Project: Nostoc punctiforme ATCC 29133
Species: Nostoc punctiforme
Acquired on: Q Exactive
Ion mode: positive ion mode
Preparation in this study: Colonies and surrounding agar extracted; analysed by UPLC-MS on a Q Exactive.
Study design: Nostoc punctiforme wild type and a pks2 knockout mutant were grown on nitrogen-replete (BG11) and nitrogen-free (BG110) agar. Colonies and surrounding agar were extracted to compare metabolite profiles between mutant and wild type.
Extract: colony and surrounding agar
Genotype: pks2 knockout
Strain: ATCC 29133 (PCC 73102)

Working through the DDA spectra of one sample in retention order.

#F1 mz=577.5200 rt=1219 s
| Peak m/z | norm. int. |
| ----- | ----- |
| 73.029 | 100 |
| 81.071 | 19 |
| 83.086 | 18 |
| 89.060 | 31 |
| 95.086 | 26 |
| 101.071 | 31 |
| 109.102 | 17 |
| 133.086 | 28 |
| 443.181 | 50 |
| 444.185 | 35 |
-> Ion formula C37H69O4+; adduct and structure open. Likely class: Glycerolipids. Confidence 0.92.
Assigned peaks: 73.029 C3H5O2+ | 81.071 C6H9+ | 83.086 C6H11+ | 95.086 C7H11+ | 109.102 C8H13+

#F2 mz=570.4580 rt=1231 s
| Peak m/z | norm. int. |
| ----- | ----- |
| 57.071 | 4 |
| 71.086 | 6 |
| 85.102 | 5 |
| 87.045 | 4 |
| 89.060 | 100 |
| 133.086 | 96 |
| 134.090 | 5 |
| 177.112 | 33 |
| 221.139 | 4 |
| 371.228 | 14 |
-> Ion C29H64NO9+, likely [M+NH4]+ of C29H60O9; structure open. Confidence 0.96.
Possible structures for C29H60O9 [M+NH4]+ (probability): CCCCCCCCCCCC(C)OCCOCCOCCOCCOCCOCCOCCOCCO (26%) | CCCCCCCCCCCCCOCCOCCOCCOCCOCCOCCOCCOCCO (14%) | CCCCCCCCCCC(CC)OCCOCCOCCOCCOCCOCCOCCOCCO (in silico) (4%) | CCCCCCC(CCCCCC)OCCOCCOCCOCCOCCOCCOCCOCCO (in silico) (3%) | none of these (53%)
Assigned peaks: 57.071 C4H9+ | 71.086 C5H11+ | 85.102 C6H13+ | 87.045 C4H7O2+ | 89.060 C4H9O2+ | 133.086 C6H13O3+ | 177.112 C8H17O4+ | 371.228 C16H35O9+

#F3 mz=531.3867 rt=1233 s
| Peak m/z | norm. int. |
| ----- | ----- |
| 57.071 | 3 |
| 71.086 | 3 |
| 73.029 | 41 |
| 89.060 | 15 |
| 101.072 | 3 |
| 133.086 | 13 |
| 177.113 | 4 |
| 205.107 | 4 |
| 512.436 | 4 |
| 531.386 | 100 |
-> Ion C27H56NaO8+, likely [M+Na]+ of C27H56O8; structure open. Likely class: Organooxygen compounds. Another ion of the same compound would help confirm this. Confidence 0.92.
Assigned peaks: 57.071 C4H9+ | 71.086 C5H11+ | 73.029 C3H5O2+ | 205.107 C9H17O5+ | 531.386 C27H56NaO8+ precursor

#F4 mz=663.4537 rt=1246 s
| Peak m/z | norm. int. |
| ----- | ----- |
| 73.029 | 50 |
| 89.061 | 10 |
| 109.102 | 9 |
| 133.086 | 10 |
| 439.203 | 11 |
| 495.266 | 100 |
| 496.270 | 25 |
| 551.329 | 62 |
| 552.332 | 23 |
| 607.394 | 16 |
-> Ion C42H64O4P+, likely [M+H]+ of C42H63O4P; structure open. Confidence 0.95.
Possible structures for C42H63O4P [M+H]+ (probability): Tris(2,4-di-tert-butylphenyl)phosphate, CC(C)(C)c1ccc(OP(=O)(Oc2ccc(C(C)(C)C)cc2C(C)(C)C)Oc2ccc(C(C)(C)C)cc2C(C)(C)C)c(C(C)(C)C)c1 (19%) | tris(2,5-ditert-butylphenyl) phosphate, CC(C)(C)c1ccc(C(C)(C)C)c(OP(=O)(Oc2cc(C(C)(C)C)ccc2C(C)(C)C)Oc2cc(C(C)(C)C)ccc2C(C)(C)C)c1 (4%) | tris(3,5-ditert-butylphenyl) phosphate, CC(C)(C)c1cc(OP(=O)(Oc2cc(C(C)(C)C)cc(C(C)(C)C)c2)Oc2cc(C(C)(C)C)cc(C(C)(C)C)c2)cc(C(C)(C)C)c1 (4%) | tris(2,3-ditert-butylphenyl) phosphate, CC(C)(C)c1cccc(OP(=O)(Oc2cccc(C(C)(C)C)c2C(C)(C)C)Oc2cccc(C(C)(C)C)c2C(C)(C)C)c1C(C)(C)C (4%) | tris(3,4-ditert-butylphenyl) phosphate, CC(C)(C)c1ccc(OP(=O)(Oc2ccc(C(C)(C)C)c(C(C)(C)C)c2)Oc2ccc(C(C)(C)C)c(C(C)(C)C)c2)cc1C(C)(C)C (3%) | none of these (66%)
Assigned peaks: 109.102 C8H13+ | 439.203 C26H32O4P+ | 495.266 C30H40O4P+ | 551.329 C34H48O4P+ | 607.394 C38H56O4P+ (loss of C4H8)

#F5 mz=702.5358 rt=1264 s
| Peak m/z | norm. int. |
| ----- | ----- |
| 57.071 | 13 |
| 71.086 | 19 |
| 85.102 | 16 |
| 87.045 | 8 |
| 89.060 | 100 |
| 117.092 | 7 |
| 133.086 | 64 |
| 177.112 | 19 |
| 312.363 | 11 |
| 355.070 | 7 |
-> Ion C35H76NO12+, likely [M+NH4]+ of C35H72O12; structure open. Confidence 0.94.
Possible structures for C35H72O12 [M+NH4]+ (probability): CCCCCCCCCCCCCOCCOCCOCCOCCOCCOCCOCCOCCOCCOCCOCCO (30%) | CC(C)CCCCCCCCCCOCCOCCOCCOCCOCCOCCOCCOCCOCCOCCOCCO (8%) | none of these (62%)
Assigned peaks: 57.071 C4H9+ | 71.086 C5H11+ | 85.102 C6H13+ | 87.045 C4H7O2+ | 89.060 C4H9O2+ | 117.092 C6H13O2+ | 133.086 C6H13O3+ | 177.112 C8H17O4+ | 312.363 C21H46N+
